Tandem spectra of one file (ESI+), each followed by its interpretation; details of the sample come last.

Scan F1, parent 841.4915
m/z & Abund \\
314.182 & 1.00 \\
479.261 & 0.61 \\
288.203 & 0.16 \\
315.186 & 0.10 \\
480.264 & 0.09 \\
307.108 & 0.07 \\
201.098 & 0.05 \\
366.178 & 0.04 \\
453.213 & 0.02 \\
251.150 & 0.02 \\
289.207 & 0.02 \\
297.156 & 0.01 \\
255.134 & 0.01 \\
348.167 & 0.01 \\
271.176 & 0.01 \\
No annotation. Eluted at 226 s.

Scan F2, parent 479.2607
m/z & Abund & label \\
314.182 & 1.00 & C13H24N5O4+ \\
288.203 & 0.18 & C12H26N5O3+ \\
201.098 & 0.18 & C7H13N4O3+ \\
479.261 & 0.07 & C22H35N6O6+ precursor \\
251.150 & 0.07 &  \\
315.186 & 0.07 &  \\
297.156 & 0.07 & C13H21N4O4+ \\
366.177 & 0.06 & C16H24N5O5+ \\
255.134 & 0.05 & C12H19N2O4+ \\
271.176 & 0.03 &  \\
175.119 & 0.02 &  \\
348.166 & 0.02 &  \\
209.128 & 0.02 &  \\
272.160 & 0.02 &  \\
270.192 & 0.01 &  \\
289.207 & 0.01 &  \\
242.197 & 0.01 &  \\
Ion C22H35N6O6+, likely [M+H]+ of C22H34N6O6; structure open. Estimated probability 0.99. Eluted at 227 s.

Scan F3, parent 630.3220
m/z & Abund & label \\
431.240 & 1.00 &  \\
331.168 & 0.34 &  \\
612.314 & 0.23 & C31H40F2N7O4+ \\
405.261 & 0.19 &  \\
432.243 & 0.13 &  \\
447.235 & 0.13 &  \\
332.172 & 0.12 &  \\
237.134 & 0.07 & C11H17N4O2+ \\
413.229 & 0.06 &  \\
396.203 & 0.05 &  \\
448.238 & 0.05 &  \\
613.317 & 0.05 &  \\
314.269 & 0.04 & C18H36NO3+ \\
414.212 & 0.04 &  \\
315.272 & 0.03 &  \\
421.255 & 0.02 &  \\
150.091 & 0.02 &  \\
406.264 & 0.02 &  \\
368.208 & 0.02 &  \\
300.167 & 0.02 &  \\
364.161 & 0.02 &  \\
388.234 & 0.02 &  \\
333.162 & 0.02 &  \\
316.276 & 0.02 &  \\
261.127 & 0.02 &  \\
449.249 & 0.01 &  \\
159.059 & 0.01 &  \\
140.082 & 0.01 &  \\
Ion C31H42F2N7O5+; neutral C31H41F2N7O5, RDBE 14; structure open. Eluted at 227 s.

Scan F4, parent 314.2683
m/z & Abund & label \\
314.269 & 1.00 & C18H36NO3+ precursor \\
296.258 & 0.42 & C18H34NO2+ \\
278.248 & 0.08 & C18H32NO+ \\
297.262 & 0.04 &  \\
124.112 & 0.03 & C8H14N+ \\
137.132 & 0.01 &  \\
126.091 & 0.01 &  \\
279.251 & 0.01 &  \\
155.143 & 0.01 &  \\
163.148 & 0.01 &  \\
260.237 & 0.01 &  \\
Ion C18H36NO3+, likely [M+H]+ of C18H35NO3; structure open. Estimated probability 0.89. Eluted at 228 s.

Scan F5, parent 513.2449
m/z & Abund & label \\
348.166 & 1.00 & C16H22N5O4+ \\
322.187 & 0.19 & C15H24N5O3+ \\
201.098 & 0.18 & C7H13N4O3+ \\
349.170 & 0.12 &  \\
331.140 & 0.10 & C16H19N4O4+ \\
289.118 & 0.07 & C15H17N2O4+ \\
285.134 & 0.07 &  \\
513.245 & 0.05 & C25H33N6O6+ precursor \\
366.177 & 0.04 &  \\
305.161 & 0.04 &  \\
243.113 & 0.03 &  \\
175.119 & 0.02 &  \\
323.190 & 0.02 &  \\
306.144 & 0.02 &  \\
140.082 & 0.01 &  \\
304.176 & 0.01 &  \\
276.182 & 0.01 &  \\
288.134 & 0.01 &  \\
Ion C25H33N6O6+, likely [M+H]+ of C25H32N6O6; structure open. Estimated probability 0.99. Eluted at 230 s.
Candidates for C25H32N6O6 [M+H]+, with the chance of each: NC(N)=NCCCC(NC(=O)NC(Cc1ccccc1)C(=O)O)C(=O)NC(Cc1ccccc1)C(=O)O (in silico), p=0.17 | none of these, p=0.83

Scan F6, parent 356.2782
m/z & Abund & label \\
356.279 & 1.00 & C20H38NO4+ precursor \\
338.269 & 0.99 & C20H36NO3+ \\
320.258 & 0.28 & C20H34NO2+ \\
138.055 & 0.17 & C7H8NO2+ \\
338.235 & 0.15 &  \\
339.272 & 0.12 &  \\
320.221 & 0.11 &  \\
120.065 & 0.09 & C4H10NO3+ \\
302.211 & 0.06 &  \\
338.304 & 0.06 &  \\
124.112 & 0.05 & C8H14N+ \\
238.180 & 0.04 &  \\
112.076 & 0.04 &  \\
302.247 & 0.04 &  \\
197.154 & 0.03 &  \\
223.169 & 0.03 &  \\
321.262 & 0.03 &  \\
130.086 & 0.03 &  \\
339.237 & 0.03 &  \\
324.254 & 0.03 &  \\
163.148 & 0.03 &  \\
107.085 & 0.02 &  \\
319.226 & 0.02 &  \\
102.055 & 0.02 &  \\
109.101 & 0.02 &  \\
121.101 & 0.02 &  \\
128.071 & 0.02 &  \\
149.132 & 0.02 &  \\
Ion C20H38NO4+, likely [M+H]+ of C20H37NO4; structure open. Estimated probability 0.82. Eluted at 232 s.

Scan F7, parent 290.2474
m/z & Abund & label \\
290.247 & 1.00 & C19H32NO+ precursor \\
177.164 & 0.02 & C13H21+ \\
121.101 & 0.01 & C9H13+ \\
195.174 & 0.01 & C13H23O+ \\
237.185 & 0.01 &  \\
272.201 & 0.01 &  \\
109.101 & 0.01 & C8H13+ \\
255.195 & 0.01 &  \\
123.044 & 0.01 &  \\
149.096 & 0.01 & C10H13O+ \\
201.164 & 0.01 & C15H21+ \\
163.148 & 0.01 & C12H19+ \\
123.117 & 0.01 & C9H15+ \\
107.085 & 0.01 & C8H11+ \\
169.086 & 0.01 &  \\
181.122 & 0.01 &  \\
Ion formula C19H32NO+; adduct and structure open. Estimated probability 0.93. Eluted at 232 s.

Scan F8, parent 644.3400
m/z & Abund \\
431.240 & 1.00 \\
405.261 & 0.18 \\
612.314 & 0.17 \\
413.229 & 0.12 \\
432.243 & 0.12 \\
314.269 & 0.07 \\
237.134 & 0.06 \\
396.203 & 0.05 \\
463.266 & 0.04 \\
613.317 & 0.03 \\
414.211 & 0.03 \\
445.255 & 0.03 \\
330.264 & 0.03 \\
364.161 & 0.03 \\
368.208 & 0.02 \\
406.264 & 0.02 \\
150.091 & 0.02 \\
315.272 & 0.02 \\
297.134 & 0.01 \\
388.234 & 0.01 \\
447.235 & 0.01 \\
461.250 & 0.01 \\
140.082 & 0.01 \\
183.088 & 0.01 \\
No annotation. Eluted at 234 s.

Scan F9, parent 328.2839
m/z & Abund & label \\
328.284 & 1.00 & C19H38NO3+ precursor \\
310.274 & 0.79 & C19H36NO2+ \\
310.238 & 0.28 &  \\
292.263 & 0.18 & C19H34NO+ \\
311.277 & 0.09 &  \\
292.227 & 0.06 &  \\
112.076 & 0.05 & C6H10NO+ \\
311.241 & 0.04 &  \\
124.112 & 0.03 & C8H14N+ \\
274.253 & 0.03 &  \\
309.262 & 0.02 &  \\
293.266 & 0.02 &  \\
137.132 & 0.02 &  \\
138.091 & 0.02 &  \\
275.237 & 0.01 &  \\
126.091 & 0.01 &  \\
163.148 & 0.01 &  \\
155.143 & 0.01 &  \\
293.211 & 0.01 &  \\
140.070 & 0.01 &  \\
Ion formula C19H38NO3+; adduct and structure open. Estimated probability 1.00. Eluted at 234 s.

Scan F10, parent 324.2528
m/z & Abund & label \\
324.253 & 1.00 & C19H34NO3+ precursor \\
288.232 & 0.88 & C19H30NO+ \\
306.243 & 0.72 & C19H32NO2+ \\
270.221 & 0.28 & C19H28N+ \\
305.230 & 0.17 &  \\
122.060 & 0.11 & C7H8NO+ \\
289.235 & 0.10 &  \\
287.220 & 0.09 &  \\
307.246 & 0.09 &  \\
120.081 & 0.05 & C8H10N+ \\
288.198 & 0.04 &  \\
306.206 & 0.04 &  \\
292.263 & 0.03 &  \\
271.225 & 0.03 &  \\
136.112 & 0.03 &  \\
209.153 & 0.02 &  \\
134.096 & 0.02 &  \\
306.280 & 0.02 &  \\
183.138 & 0.02 &  \\
266.081 & 0.02 &  \\
124.112 & 0.02 &  \\
158.096 & 0.01 &  \\
121.101 & 0.01 &  \\
305.266 & 0.01 &  \\
238.086 & 0.01 &  \\
109.101 & 0.01 &  \\
120.044 & 0.01 &  \\
170.118 & 0.01 &  \\
Ion formula C19H34NO3+; adduct and structure open. Estimated probability 1.00. Eluted at 236 s.

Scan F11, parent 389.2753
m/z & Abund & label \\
389.276 & 1.00 & C18H37N4O5+ precursor \\
288.228 & 0.31 & C14H30N3O3+ \\
371.265 & 0.13 & C18H35N4O4+ \\
270.217 & 0.10 & C14H28N3O2+ \\
329.243 & 0.04 & C17H33N2O4+ \\
120.065 & 0.04 & C4H10NO3+ \\
327.275 & 0.04 & C17H35N4O2+ \\
347.254 & 0.04 & C17H35N2O5+ \\
269.233 & 0.04 & C14H29N4O+ \\
228.196 & 0.03 & C13H26NO2+ \\
210.185 & 0.03 & C13H24NO+ \\
289.231 & 0.02 &  \\
204.069 & 0.02 &  \\
287.244 & 0.02 & C14H31N4O2+ \\
372.269 & 0.01 &  \\
370.295 & 0.01 &  \\
246.206 & 0.01 &  \\
122.096 & 0.01 &  \\
209.201 & 0.01 &  \\
359.265 & 0.01 &  \\
311.233 & 0.01 &  \\
308.258 & 0.01 &  \\
271.221 & 0.01 &  \\
372.220 & 0.01 &  \\
341.255 & 0.01 &  \\
285.254 & 0.01 &  \\
Ion C18H37N4O5+, likely [M+H]+ of C18H36N4O5; structure open. Class: Carboxylic acids and derivatives. Estimated probability 0.96. Eluted at 236 s.

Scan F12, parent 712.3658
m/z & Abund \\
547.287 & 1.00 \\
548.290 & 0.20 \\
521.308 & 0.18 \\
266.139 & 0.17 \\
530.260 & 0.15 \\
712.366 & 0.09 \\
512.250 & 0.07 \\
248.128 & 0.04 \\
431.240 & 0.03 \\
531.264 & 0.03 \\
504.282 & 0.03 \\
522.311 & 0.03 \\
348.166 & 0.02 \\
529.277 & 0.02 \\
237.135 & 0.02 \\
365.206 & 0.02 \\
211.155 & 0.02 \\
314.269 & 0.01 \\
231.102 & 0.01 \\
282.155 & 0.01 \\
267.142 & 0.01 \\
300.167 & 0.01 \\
Not annotated. Eluted at 238 s.

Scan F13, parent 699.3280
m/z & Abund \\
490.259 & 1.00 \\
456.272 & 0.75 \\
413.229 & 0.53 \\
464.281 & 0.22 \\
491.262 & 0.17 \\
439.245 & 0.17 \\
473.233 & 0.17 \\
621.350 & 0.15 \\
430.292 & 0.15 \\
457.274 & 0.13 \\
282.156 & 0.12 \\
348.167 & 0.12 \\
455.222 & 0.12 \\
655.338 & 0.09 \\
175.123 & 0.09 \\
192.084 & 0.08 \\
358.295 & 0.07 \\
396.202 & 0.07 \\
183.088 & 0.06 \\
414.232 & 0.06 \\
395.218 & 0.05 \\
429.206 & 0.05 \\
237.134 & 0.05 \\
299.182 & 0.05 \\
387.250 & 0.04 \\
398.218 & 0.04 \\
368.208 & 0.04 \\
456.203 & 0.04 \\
No annotation. Eluted at 242 s.

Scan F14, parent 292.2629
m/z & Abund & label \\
292.263 & 1.00 & C19H34NO+ precursor \\
275.237 & 0.25 & C19H31O+ \\
274.253 & 0.21 & C19H32N+ \\
124.112 & 0.15 & C8H14N+ \\
111.080 & 0.09 & C7H11O+ \\
100.076 & 0.04 & C5H10NO+ \\
274.217 & 0.04 &  \\
121.101 & 0.03 & C9H13+ \\
137.096 & 0.03 & C9H13O+ \\
276.240 & 0.03 &  \\
109.101 & 0.03 & C8H13+ \\
107.086 & 0.02 & C8H11+ \\
135.117 & 0.02 & C10H15+ \\
110.096 & 0.02 & C7H12N+ \\
163.148 & 0.02 & C12H19+ \\
123.117 & 0.02 & C9H15+ \\
125.060 & 0.02 &  \\
161.132 & 0.02 & C12H17+ \\
123.080 & 0.01 & C8H11O+ \\
119.085 & 0.01 & C9H11+ \\
149.132 & 0.01 & C11H17+ \\
177.164 & 0.01 & C13H21+ \\
133.101 & 0.01 & C10H13+ \\
147.117 & 0.01 & C11H15+ \\
105.070 & 0.01 & C8H9+ \\
175.148 & 0.01 & C13H19+ \\
125.096 & 0.01 &  \\
145.101 & 0.01 &  \\
Ion formula C19H34NO+; adduct and structure open. Estimated probability 1.00. Eluted at 243 s.

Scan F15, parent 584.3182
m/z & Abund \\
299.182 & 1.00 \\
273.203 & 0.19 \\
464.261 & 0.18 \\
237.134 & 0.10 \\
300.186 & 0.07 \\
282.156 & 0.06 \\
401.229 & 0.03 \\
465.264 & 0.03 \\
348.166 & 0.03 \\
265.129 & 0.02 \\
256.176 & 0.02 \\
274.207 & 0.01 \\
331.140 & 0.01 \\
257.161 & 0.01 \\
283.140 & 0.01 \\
No annotation. Eluted at 246 s.

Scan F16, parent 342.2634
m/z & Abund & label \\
324.253 & 1.00 & C19H34NO3+ \\
342.264 & 0.41 & C19H36NO4+ precursor \\
114.055 & 0.19 & C5H8NO2+ \\
112.076 & 0.17 & C6H10NO+ \\
325.256 & 0.11 &  \\
306.242 & 0.11 & C19H32NO2+ \\
288.232 & 0.03 &  \\
230.102 & 0.02 &  \\
127.039 & 0.01 &  \\
307.245 & 0.01 &  \\
324.285 & 0.01 &  \\
138.091 & 0.01 &  \\
121.101 & 0.01 &  \\
163.148 & 0.01 &  \\
Ion formula C19H36NO4+; adduct and structure open. Estimated probability 0.98. Eluted at 246 s.

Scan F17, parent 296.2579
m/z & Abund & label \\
296.258 & 1.00 & C18H34NO2+ precursor \\
278.248 & 0.38 & C18H32NO+ \\
124.112 & 0.24 & C8H14N+ \\
279.251 & 0.04 &  \\
137.132 & 0.04 & C10H17+ \\
260.237 & 0.03 & C18H30N+ \\
110.096 & 0.02 & C7H12N+ \\
155.143 & 0.01 &  \\
277.216 & 0.01 &  \\
125.115 & 0.01 &  \\
123.080 & 0.01 &  \\
278.221 & 0.01 &  \\
261.221 & 0.01 &  \\
109.101 & 0.01 &  \\
121.101 & 0.01 &  \\
107.085 & 0.01 &  \\
163.148 & 0.01 &  \\
123.117 & 0.01 &  \\
147.117 & 0.01 &  \\
260.210 & 0.01 &  \\
259.206 & 0.01 &  \\
134.096 & 0.01 &  \\
109.065 & 0.01 &  \\
Ion formula C18H34NO2+; adduct and structure open. Estimated probability 1.00. Eluted at 247 s.

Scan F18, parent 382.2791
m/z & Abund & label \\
115.075 & 1.00 & C6H11O2+ \\
117.091 & 0.34 & C6H13O2+ \\
175.133 & 0.11 & C9H19O3+ \\
255.076 & 0.09 &  \\
173.117 & 0.07 & C9H17O3+ \\
231.159 & 0.06 &  \\
116.079 & 0.04 &  \\
233.175 & 0.03 &  \\
254.092 & 0.02 &  \\
364.248 & 0.02 &  \\
227.081 & 0.01 &  \\
106.050 & 0.01 &  \\
101.096 & 0.01 &  \\
118.094 & 0.01 &  \\
346.238 & 0.01 &  \\
157.122 & 0.01 &  \\
366.108 & 0.01 &  \\
191.128 & 0.01 &  \\
Ion C18H40NO7+, likely [M+NH4]+ of C18H36O7; structure open. Class: Organooxygen compounds. Estimated probability 0.96. Eluted at 247 s.
Candidates for C18H36O7 [M+NH4]+, with the chance of each: CC(O)COC(C)COC(C)COC(C)COC(C)COCC1CO1 (in silico), p=0.07 | CC(O)COC(C)COCC(C)OCC(C)OCC1COC(C)(C)O1, p=0.04 | CC(=O)COCC(C)OCC(C)OCC(C)OCC(C)OCC(C)O (in silico), p=0.03 | none of these, p=0.86

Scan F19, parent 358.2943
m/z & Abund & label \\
358.295 & 1.00 & C20H40NO4+ precursor \\
340.285 & 0.51 & C20H38NO3+ \\
326.269 & 0.18 & C19H36NO3+ \\
130.086 & 0.17 & C6H12NO2+ \\
322.274 & 0.12 & C20H36NO2+ \\
124.112 & 0.12 & C8H14N+ \\
340.251 & 0.10 &  \\
341.288 & 0.07 &  \\
339.272 & 0.06 &  \\
120.065 & 0.06 & C4H10NO3+ \\
308.258 & 0.06 & C19H34NO2+ \\
128.107 & 0.04 & C7H14NO+ \\
106.050 & 0.04 & C3H8NO3+ \\
225.185 & 0.03 & C14H25O2+ \\
279.232 & 0.03 & C18H31O2+ \\
163.148 & 0.03 & C12H19+ \\
322.238 & 0.03 &  \\
327.273 & 0.02 &  \\
305.211 & 0.02 &  \\
304.264 & 0.02 &  \\
102.055 & 0.02 &  \\
114.091 & 0.02 &  \\
321.262 & 0.02 &  \\
109.101 & 0.01 &  \\
341.253 & 0.01 &  \\
348.167 & 0.01 &  \\
181.158 & 0.01 &  \\
323.278 & 0.01 &  \\
Ion formula C20H40NO4+; adduct and structure open. Estimated probability 1.00. Eluted at 248 s.

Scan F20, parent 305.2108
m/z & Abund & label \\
123.044 & 1.00 & C7H7O2+ \\
121.101 & 0.63 & C9H13+ \\
109.101 & 0.55 & C8H13+ \\
286.216 & 0.54 &  \\
305.211 & 0.45 & C19H29O3+ precursor \\
177.164 & 0.41 & C13H21+ \\
113.023 & 0.39 & C5H5O3+ \\
107.085 & 0.36 & C8H11+ \\
149.060 & 0.35 & C9H9O2+ \\
135.117 & 0.35 & C10H15+ \\
288.232 & 0.29 &  \\
131.085 & 0.22 & C10H11+ \\
119.085 & 0.20 & C9H11+ \\
145.101 & 0.20 & C11H13+ \\
133.065 & 0.20 & C9H9O+ \\
201.164 & 0.20 & C15H21+ \\
123.117 & 0.19 & C9H15+ \\
219.174 & 0.19 & C15H23O+ \\
111.044 & 0.18 & C6H7O2+ \\
147.117 & 0.18 & C11H15+ \\
287.247 & 0.18 &  \\
287.219 & 0.17 &  \\
135.044 & 0.17 & C8H7O2+ \\
287.200 & 0.16 & C19H27O2+ \\
105.070 & 0.15 & C8H9+ \\
159.117 & 0.15 & C12H15+ \\
191.179 & 0.15 & C14H23+ \\
117.070 & 0.15 & C9H9+ \\
Ion formula C19H29O3+; adduct and structure open. Estimated probability 1.00. Eluted at 250 s.

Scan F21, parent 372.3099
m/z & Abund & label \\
120.065 & 1.00 & C4H10NO3+ \\
372.311 & 0.85 & C21H42NO4+ precursor \\
354.300 & 0.41 & C21H40NO3+ \\
354.264 & 0.32 &  \\
102.055 & 0.25 & C4H8NO2+ \\
336.289 & 0.11 & C21H38NO2+ \\
130.086 & 0.09 & C6H12NO2+ \\
336.254 & 0.08 &  \\
340.248 & 0.07 &  \\
354.210 & 0.05 &  \\
355.303 & 0.05 &  \\
355.267 & 0.04 &  \\
124.112 & 0.04 &  \\
318.279 & 0.03 &  \\
154.123 & 0.03 &  \\
121.069 & 0.03 &  \\
340.284 & 0.02 &  \\
308.258 & 0.02 &  \\
121.101 & 0.02 &  \\
322.237 & 0.02 &  \\
135.117 & 0.02 &  \\
221.190 & 0.02 &  \\
128.107 & 0.02 &  \\
272.237 & 0.02 &  \\
318.242 & 0.02 &  \\
151.148 & 0.01 &  \\
290.248 & 0.01 &  \\
337.293 & 0.01 &  \\
Ion formula C21H42NO4+; adduct and structure open. Estimated probability 1.00. Eluted at 252 s.

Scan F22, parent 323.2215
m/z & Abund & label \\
123.044 & 1.00 & C7H7O2+ \\
121.101 & 0.80 & C9H13+ \\
177.164 & 0.78 & C13H21+ \\
113.023 & 0.72 & C5H5O3+ \\
109.101 & 0.66 & C8H13+ \\
304.227 & 0.62 &  \\
305.211 & 0.61 & C19H29O3+ \\
306.242 & 0.54 &  \\
306.279 & 0.53 &  \\
124.112 & 0.44 &  \\
107.085 & 0.41 & C8H11+ \\
304.263 & 0.39 &  \\
135.117 & 0.38 & C10H15+ \\
149.060 & 0.38 & C9H9O2+ \\
287.201 & 0.30 & C19H27O2+ \\
288.232 & 0.30 &  \\
305.230 & 0.29 &  \\
131.085 & 0.28 & C10H11+ \\
119.085 & 0.28 & C9H11+ \\
171.117 & 0.26 & C13H15+ \\
141.054 & 0.26 & C7H9O3+ \\
117.070 & 0.25 & C9H9+ \\
145.101 & 0.24 & C11H13+ \\
105.070 & 0.23 & C8H9+ \\
217.122 & 0.23 &  \\
133.101 & 0.23 & C10H13+ \\
151.148 & 0.21 & C11H19+ \\
121.065 & 0.21 & C8H9O+ \\
Ion formula C19H31O4+; adduct and structure open. Estimated probability 0.97. Eluted at 254 s.

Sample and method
Organism: Streptomyces sp.
MS platform: Q Exactive
Study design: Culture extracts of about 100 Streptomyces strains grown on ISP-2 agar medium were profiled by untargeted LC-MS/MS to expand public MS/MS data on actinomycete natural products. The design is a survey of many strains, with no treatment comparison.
Run details: extract: methanol; medium: ISP-2 agar; method: C18 reversed phase, positive mode DDA, Q Exactive; material: culture extract; time: 14 days
Dataset: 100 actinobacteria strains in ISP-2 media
